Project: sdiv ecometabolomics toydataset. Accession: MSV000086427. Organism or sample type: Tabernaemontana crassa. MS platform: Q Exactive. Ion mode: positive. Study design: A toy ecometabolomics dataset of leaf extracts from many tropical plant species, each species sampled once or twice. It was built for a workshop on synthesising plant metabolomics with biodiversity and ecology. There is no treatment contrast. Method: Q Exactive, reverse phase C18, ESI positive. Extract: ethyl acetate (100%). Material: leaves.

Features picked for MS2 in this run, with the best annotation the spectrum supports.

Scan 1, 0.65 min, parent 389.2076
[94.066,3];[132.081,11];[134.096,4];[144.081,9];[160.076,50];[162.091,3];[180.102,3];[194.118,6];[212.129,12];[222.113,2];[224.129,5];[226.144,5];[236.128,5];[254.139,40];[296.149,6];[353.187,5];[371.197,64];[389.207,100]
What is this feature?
Ion C21H29N2O5+, likely [M+H]+ of C21H28N2O5; structure open. Likely class: Yohimbine alkaloids.
Chance of each structure for C21H28N2O5 [M+H]+: 13% COC(=O)C1C(O)CCC2CN3CC(O)C4(Nc5ccccc5C4O)C3CC21 (in silico); 5% CCC1CN(CCC(=O)c2ccccc2N)C(=O)CC1C(=COC)C(=O)OC; 82% something else
Peak formulas, by exact mass: m/z 94.066 C6H8N+; m/z 132.081 C9H10N+; m/z 134.096 C9H12N+; m/z 144.081 C10H10N+; m/z 160.076 C10H10NO+; m/z 162.091 C10H12NO+; m/z 180.102 C10H14NO2+; m/z 194.118 C11H16NO2+ (loss of C10H13NO3); m/z 212.129 C11H18NO3+ (loss of C10H11NO2); m/z 224.129 C12H18NO3+ (loss of C9H11NO2); m/z 226.144 C12H20NO3+ (loss of C9H9NO2); m/z 236.128 C13H18NO3+ (loss of C8H11NO2); m/z 254.139 C13H20NO4+ (loss of C8H9NO); m/z 296.149 C15H22NO5+ (loss of C6H7N); m/z 353.187 C21H25N2O3+ (loss of 2 H2O); m/z 371.197 C21H27N2O4+ (loss of H2O); m/z 389.207 C21H29N2O5+ precursor

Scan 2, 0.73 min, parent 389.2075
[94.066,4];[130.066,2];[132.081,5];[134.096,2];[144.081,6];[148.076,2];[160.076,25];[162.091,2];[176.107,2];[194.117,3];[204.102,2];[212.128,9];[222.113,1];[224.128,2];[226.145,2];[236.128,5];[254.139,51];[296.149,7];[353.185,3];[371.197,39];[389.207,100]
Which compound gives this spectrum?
Ion C21H29N2O5+, likely [M+H]+ of C21H28N2O5; structure open.
Chance of each structure for C21H28N2O5 [M+H]+: 13% COC(=O)C1C(O)CCC2CN3CC(O)C4(Nc5ccccc5C4O)C3CC21 (in silico); 5% CCC1CN(CCC(=O)c2ccccc2N)C(=O)CC1C(=COC)C(=O)OC; 82% something else
Peak formulas, by exact mass: m/z 94.066 C6H8N+; m/z 132.081 C9H10N+; m/z 144.081 C10H10N+; m/z 160.076 C10H10NO+; m/z 176.107 C11H14NO+; m/z 194.117 C11H16NO2+ (loss of C10H13NO3); m/z 204.102 C12H14NO2+ (loss of C9H15NO3); m/z 212.128 C11H18NO3+ (loss of C10H11NO2); m/z 224.128 C12H18NO3+ (loss of C9H11NO2); m/z 236.128 C13H18NO3+ (loss of C8H11NO2); m/z 254.139 C13H20NO4+ (loss of C8H9NO); m/z 296.149 C15H22NO5+ (loss of C6H7N); m/z 353.185 C21H25N2O3+ (loss of 2 H2O); m/z 371.197 C21H27N2O4+ (loss of H2O); m/z 389.207 C21H29N2O5+ precursor

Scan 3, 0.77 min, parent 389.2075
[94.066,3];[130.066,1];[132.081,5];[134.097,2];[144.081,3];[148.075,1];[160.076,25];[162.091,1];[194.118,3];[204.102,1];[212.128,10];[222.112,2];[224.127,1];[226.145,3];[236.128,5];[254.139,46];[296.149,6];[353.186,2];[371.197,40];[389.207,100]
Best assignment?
Ion C21H29N2O5+, likely [M+H]+ of C21H28N2O5; structure open. Likely class: Yohimbine alkaloids.
Chance of each structure for C21H28N2O5 [M+H]+: 13% COC(=O)C1C(O)CCC2CN3CC(O)C4(Nc5ccccc5C4O)C3CC21 (in silico); 5% CCC1CN(CCC(=O)c2ccccc2N)C(=O)CC1C(=COC)C(=O)OC; 82% something else
Peak formulas, by exact mass: m/z 94.066 C6H8N+; m/z 132.081 C9H10N+; m/z 144.081 C10H10N+; m/z 160.076 C10H10NO+; m/z 194.118 C11H16NO2+ (loss of C10H13NO3); m/z 212.128 C11H18NO3+ (loss of C10H11NO2); m/z 226.145 C12H20NO3+ (loss of C9H9NO2); m/z 236.128 C13H18NO3+ (loss of C8H11NO2); m/z 254.139 C13H20NO4+ (loss of C8H9NO); m/z 296.149 C15H22NO5+ (loss of C6H7N); m/z 371.197 C21H27N2O4+ (loss of H2O); m/z 389.207 C21H29N2O5+ precursor

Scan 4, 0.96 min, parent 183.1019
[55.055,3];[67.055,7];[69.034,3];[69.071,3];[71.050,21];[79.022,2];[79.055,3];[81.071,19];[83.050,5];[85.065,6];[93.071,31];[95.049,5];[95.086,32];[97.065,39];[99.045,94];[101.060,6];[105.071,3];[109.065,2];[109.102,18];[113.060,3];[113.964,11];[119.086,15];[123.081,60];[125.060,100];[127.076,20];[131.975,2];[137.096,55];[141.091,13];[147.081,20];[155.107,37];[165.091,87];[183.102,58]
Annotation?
Ion formula C10H15O3+; adduct and structure open.
Peak formulas, by exact mass: m/z 67.055 C5H7+ (loss of C5H8O3); m/z 71.050 C4H7O+ (loss of C6H8O2); m/z 81.071 C6H9+ (loss of C4H6O3); m/z 83.050 C5H7O+ (loss of C5H8O2); m/z 85.065 C5H9O+ (loss of C5H6O2); m/z 93.071 C7H9+ (loss of C3H6O3); m/z 95.049 C6H7O+ (loss of C4H8O2); m/z 95.086 C7H11+ (loss of C3H4O3); m/z 97.065 C6H9O+ (loss of C4H6O2); m/z 99.045 C5H7O2+ (loss of C5H8O); m/z 101.060 C5H9O2+ (loss of C5H6O); m/z 109.102 C8H13+ (loss of C2H2O3); m/z 119.086 C9H11+ (loss of CH2O2 + H2O); m/z 123.081 C8H11O+ (loss of C2H4O2); m/z 125.060 C7H9O2+ (loss of C3H6O); m/z 127.076 C7H11O2+ (loss of C3H4O); m/z 137.096 C9H13O+ (loss of CH2O2); m/z 141.091 C8H13O2+ (loss of C2H2O); m/z 147.081 C10H11O+ (loss of 2 H2O); m/z 155.107 C9H15O2+ (loss of CO); m/z 165.091 C10H13O2+ (loss of H2O); m/z 183.102 C10H15O3+ precursor

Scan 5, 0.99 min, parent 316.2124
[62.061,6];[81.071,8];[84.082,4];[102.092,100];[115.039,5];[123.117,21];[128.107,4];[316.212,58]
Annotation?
Ion C16H30NO5+, likely [M+H]+ of C16H29NO5; structure open. Likely class: Fatty Acyls.
Chance of each structure for C16H29NO5 [M+H]+: 11% COC(=O)CCC(=O)OCCN1C(C)(C)CC(O)CC1(C)C; 3% CC1(C)CC(OC(=O)CCCC(=O)O)CC(C)(C)N1CCO (in silico); 3% COC(=O)CCC(=O)OC1CC(C)(C)N(CCO)C(C)(C)C1 (in silico); 83% something else
Peak formulas, by exact mass: m/z 62.061 C2H8NO+; m/z 81.071 C6H9+; m/z 102.092 C5H12NO+; m/z 115.039 C5H7O3+; m/z 123.117 C9H15+ (loss of C7H15NO5); m/z 128.107 C7H14NO+ (loss of C9H16O4); m/z 316.212 C16H30NO5+ precursor

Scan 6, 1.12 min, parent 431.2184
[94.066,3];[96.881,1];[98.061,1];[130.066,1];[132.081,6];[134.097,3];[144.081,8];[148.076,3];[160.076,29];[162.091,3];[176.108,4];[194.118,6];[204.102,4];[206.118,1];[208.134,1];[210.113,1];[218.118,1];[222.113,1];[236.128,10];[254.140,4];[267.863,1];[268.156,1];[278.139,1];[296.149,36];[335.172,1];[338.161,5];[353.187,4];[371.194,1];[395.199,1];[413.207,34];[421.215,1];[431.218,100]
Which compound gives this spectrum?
Ion C23H31N2O6+, likely [M+H]+ of C23H30N2O6; structure open.
Peak formulas, by exact mass: m/z 94.066 C6H8N+; m/z 132.081 C9H10N+; m/z 134.097 C9H12N+; m/z 144.081 C10H10N+; m/z 148.076 C9H10NO+; m/z 160.076 C10H10NO+; m/z 162.091 C10H12NO+; m/z 176.108 C11H14NO+; m/z 194.118 C11H16NO2+; m/z 204.102 C12H14NO2+; m/z 236.128 C13H18NO3+ (loss of C10H13NO3); m/z 254.140 C13H20NO4+ (loss of C10H11NO2); m/z 296.149 C15H22NO5+ (loss of C8H9NO); m/z 338.161 C17H24NO6+ (loss of C6H7N); m/z 353.187 C21H25N2O3+ (loss of C2H6O3); m/z 413.207 C23H29N2O5+ (loss of H2O); m/z 431.218 C23H31N2O6+ precursor

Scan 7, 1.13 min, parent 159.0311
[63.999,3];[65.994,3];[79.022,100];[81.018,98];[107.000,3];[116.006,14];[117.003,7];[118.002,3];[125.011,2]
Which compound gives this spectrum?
Not annotated.

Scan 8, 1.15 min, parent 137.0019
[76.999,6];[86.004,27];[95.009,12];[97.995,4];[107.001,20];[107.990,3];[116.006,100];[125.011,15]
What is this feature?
Not annotated.

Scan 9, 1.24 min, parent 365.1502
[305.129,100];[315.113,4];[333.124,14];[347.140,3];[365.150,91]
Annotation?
Ion C21H21N2O4+, likely [M+H]+ of C21H20N2O4; structure open.
Chance of each structure for C21H20N2O4 [M+H]+: 10% CCC(O)(C(=O)OC)c1cc2n(c(=O)c1C)Cc1cc3ccccc3nc1-2; 5% CCC1(O)c2cc3n(c(=O)c2COC1OC)Cc1cc2ccccc2nc1-3; 85% something else
Peak formulas, by exact mass: m/z 305.129 C19H17N2O2+ (loss of C2H4O2); m/z 333.124 C20H17N2O3+ (loss of CH4O); m/z 365.150 C21H21N2O4+ precursor

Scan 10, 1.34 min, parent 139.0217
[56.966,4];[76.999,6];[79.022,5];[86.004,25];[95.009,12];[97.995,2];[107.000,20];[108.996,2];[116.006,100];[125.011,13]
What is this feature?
Not annotated.

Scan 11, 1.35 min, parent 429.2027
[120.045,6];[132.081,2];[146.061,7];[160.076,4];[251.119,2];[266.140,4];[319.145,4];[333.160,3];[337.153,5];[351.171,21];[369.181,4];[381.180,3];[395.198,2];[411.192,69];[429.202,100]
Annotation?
Ion C23H29N2O6+, likely [M+H]+ of C23H28N2O6; structure open.
Chance of each structure for C23H28N2O6 [M+H]+: 7% CC=C1C[N+]2([O-])CCC3(Nc4ccccc4C3=O)C2CC1C(COC(C)=O)C(=O)OC (in silico); 7% COC(=O)C1C(OC(C)=O)CCC2C[N+]3([O-])CCC4(Nc5ccccc5C4=O)C3CC21 (in silico); 86% something else
Peak formulas, by exact mass: m/z 120.045 C7H6NO+; m/z 146.061 C9H8NO+; m/z 160.076 C10H10NO+; m/z 266.140 C14H20NO4+ (loss of C9H9NO2); m/z 319.145 C20H19N2O2+ (loss of C3H10O4); m/z 351.171 C21H23N2O3+ (loss of C2H6O3); m/z 369.181 C21H25N2O4+ (loss of C2H4O2); m/z 381.180 C22H25N2O4+ (loss of CH4O2); m/z 411.192 C23H27N2O5+ (loss of H2O); m/z 429.202 C23H29N2O6+ precursor

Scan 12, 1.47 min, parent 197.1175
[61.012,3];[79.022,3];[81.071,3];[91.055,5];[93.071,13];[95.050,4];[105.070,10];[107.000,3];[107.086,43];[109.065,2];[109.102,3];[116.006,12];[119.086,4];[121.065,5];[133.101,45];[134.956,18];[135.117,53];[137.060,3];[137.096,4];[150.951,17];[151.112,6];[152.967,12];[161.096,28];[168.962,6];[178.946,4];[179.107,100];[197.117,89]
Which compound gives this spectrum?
Neutral formula C11H16O3 ([M+H]+); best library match Loliolide, SMILES O1C(=O)C=C2C(C)(C)CC(O)CC12C. Class: Organoheterocyclic compounds / Benzofurans.
Peak formulas, by exact mass: m/z 81.071 C6H9+ (loss of C5H8O3); m/z 91.055 C7H7+ (loss of C4H10O3); m/z 93.071 C7H9+ (loss of C4H8O3); m/z 95.050 C6H7O+ (loss of C5H10O2); m/z 105.070 C8H9+ (loss of C3H8O3); m/z 107.086 C8H11+ (loss of C3H6O3); m/z 109.065 C7H9O+ (loss of C4H8O2); m/z 109.102 C8H13+ (loss of C3H4O3); m/z 119.086 C9H11+ (loss of C2H6O3); m/z 121.065 C8H9O+ (loss of C3H8O2); m/z 133.101 C10H13+ (loss of CH2O2 + H2O); m/z 135.117 C10H15+ (loss of CH2O3); m/z 137.060 C8H9O2+ (loss of C3H8O); m/z 137.096 C9H13O+ (loss of C2H4O2); m/z 151.112 C10H15O+ (loss of CH2O2); m/z 161.096 C11H13O+ (loss of 2 H2O); m/z 179.107 C11H15O2+ (loss of H2O); m/z 197.117 C11H17O3+ precursor

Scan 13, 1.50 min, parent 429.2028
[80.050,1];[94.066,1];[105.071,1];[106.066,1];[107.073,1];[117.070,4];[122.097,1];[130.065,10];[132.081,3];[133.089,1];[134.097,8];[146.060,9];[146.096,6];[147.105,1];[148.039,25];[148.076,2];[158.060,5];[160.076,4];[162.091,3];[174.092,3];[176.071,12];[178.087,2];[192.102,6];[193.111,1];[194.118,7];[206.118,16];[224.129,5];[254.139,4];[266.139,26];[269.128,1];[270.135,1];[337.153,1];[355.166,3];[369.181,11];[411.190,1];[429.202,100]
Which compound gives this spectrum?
Ion C23H29N2O6+, likely [M+H]+ of C23H28N2O6; structure open.
Peak formulas, by exact mass: m/z 94.066 C6H8N+; m/z 105.071 C8H9+; m/z 106.066 C7H8N+; m/z 117.070 C9H9+; m/z 130.065 C9H8N+; m/z 132.081 C9H10N+; m/z 134.097 C9H12N+; m/z 146.060 C9H8NO+; m/z 146.096 C10H12N+; m/z 148.039 C8H6NO2+; m/z 148.076 C9H10NO+; m/z 158.060 C10H8NO+; m/z 160.076 C10H10NO+; m/z 162.091 C10H12NO+; m/z 174.092 C11H12NO+; m/z 176.071 C10H10NO2+; m/z 178.087 C10H12NO2+; m/z 192.102 C11H14NO2+; m/z 194.118 C11H16NO2+; m/z 206.118 C12H16NO2+; m/z 224.129 C12H18NO3+; m/z 254.139 C13H20NO4+ (loss of C10H9NO2); m/z 266.139 C14H20NO4+ (loss of C9H9NO2); m/z 269.128 C16H17N2O2+ (loss of C7H12O4); m/z 270.135 C13H20NO5+ (loss of C10H9NO); m/z 355.166 C20H23N2O4+ (loss of C3H6O2); m/z 369.181 C21H25N2O4+ (loss of C2H4O2); m/z 429.202 C23H29N2O6+ precursor

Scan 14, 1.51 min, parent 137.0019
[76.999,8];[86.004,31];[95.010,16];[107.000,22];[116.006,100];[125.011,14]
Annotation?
No annotation.

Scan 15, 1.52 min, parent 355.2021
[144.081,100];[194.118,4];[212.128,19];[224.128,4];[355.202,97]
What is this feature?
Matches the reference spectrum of Yohimbine. Formula C21H26N2O3, ion [M+H]+, structure COC(=O)C1C(O)CCC2CN3CCc4c([nH]c5ccccc45)C3CC21.
Peak formulas, by exact mass: m/z 144.081 C10H10N+; m/z 194.118 C11H16NO2+ (loss of C10H11NO); m/z 212.128 C11H18NO3+ (loss of C10H9N); m/z 224.128 C12H18NO3+ (loss of C9H9N); m/z 355.202 C21H27N2O3+ precursor

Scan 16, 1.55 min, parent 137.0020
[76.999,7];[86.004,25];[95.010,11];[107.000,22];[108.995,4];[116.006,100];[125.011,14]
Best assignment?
Unknown.

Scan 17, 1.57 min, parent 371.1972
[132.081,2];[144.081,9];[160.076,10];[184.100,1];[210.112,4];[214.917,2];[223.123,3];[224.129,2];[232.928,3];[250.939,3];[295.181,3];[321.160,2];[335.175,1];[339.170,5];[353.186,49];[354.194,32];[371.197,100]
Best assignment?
Ion C21H27N2O4+, likely [M+H]+ of C21H26N2O4; structure open.
Chance of each structure for C21H26N2O4 [M+H]+: 27% COC(=O)C1C(O)CCC2CN3CCC4(O)C(=Nc5ccccc54)C3CC21; 9% COC(=O)C1C(O)CCC2CN3CCc4c(n(O)c5ccccc45)C3CC21; 4% Yohimbine beta-N-oxide, COC(=O)C1C(O)CCC2C[N+]3([O-])CCc4c([nH]c5ccccc45)C3CC21; 60% something else
Peak formulas, by exact mass: m/z 144.081 C10H10N+; m/z 160.076 C10H10NO+; m/z 210.112 C11H16NO3+ (loss of C10H11NO); m/z 223.123 C15H15N2+ (loss of C6H12O4); m/z 224.129 C12H18NO3+ (loss of C9H9NO); m/z 295.181 C19H23N2O+ (loss of C2H4O3); m/z 321.160 C20H21N2O2+ (loss of CH6O2); m/z 339.170 C20H23N2O3+ (loss of CH4O); m/z 353.186 C21H25N2O3+ (loss of H2O); m/z 371.197 C21H27N2O4+ precursor

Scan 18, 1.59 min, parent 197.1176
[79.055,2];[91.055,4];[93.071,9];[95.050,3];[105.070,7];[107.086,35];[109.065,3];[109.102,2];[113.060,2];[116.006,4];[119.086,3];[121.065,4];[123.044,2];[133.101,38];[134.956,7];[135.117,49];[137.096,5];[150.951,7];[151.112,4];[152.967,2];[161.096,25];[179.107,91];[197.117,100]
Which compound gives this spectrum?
[M+H]+, C11H16O3, CC1(C)CC(O)CC2(C)OC(=O)C=C12, Loliolide [level 2] Regioisomers cannot be ruled out by MS2. Belongs to Benzofurans.
Peak formulas, by exact mass: m/z 79.055 C6H7+ (loss of C5H10O3); m/z 91.055 C7H7+ (loss of C4H10O3); m/z 93.071 C7H9+ (loss of C4H8O3); m/z 95.050 C6H7O+ (loss of C5H10O2); m/z 105.070 C8H9+ (loss of C3H8O3); m/z 107.086 C8H11+ (loss of C3H6O3); m/z 109.065 C7H9O+ (loss of C4H8O2); m/z 109.102 C8H13+ (loss of C3H4O3); m/z 113.060 C6H9O2+ (loss of C5H8O); m/z 119.086 C9H11+ (loss of C2H6O3); m/z 121.065 C8H9O+ (loss of C3H8O2); m/z 123.044 C7H7O2+ (loss of C4H10O); m/z 133.101 C10H13+ (loss of CH2O2 + H2O); m/z 135.117 C10H15+ (loss of CH2O3); m/z 137.096 C9H13O+ (loss of C2H4O2); m/z 151.112 C10H15O+ (loss of CH2O2); m/z 161.096 C11H13O+ (loss of 2 H2O); m/z 179.107 C11H15O2+ (loss of H2O); m/z 197.117 C11H17O3+ precursor
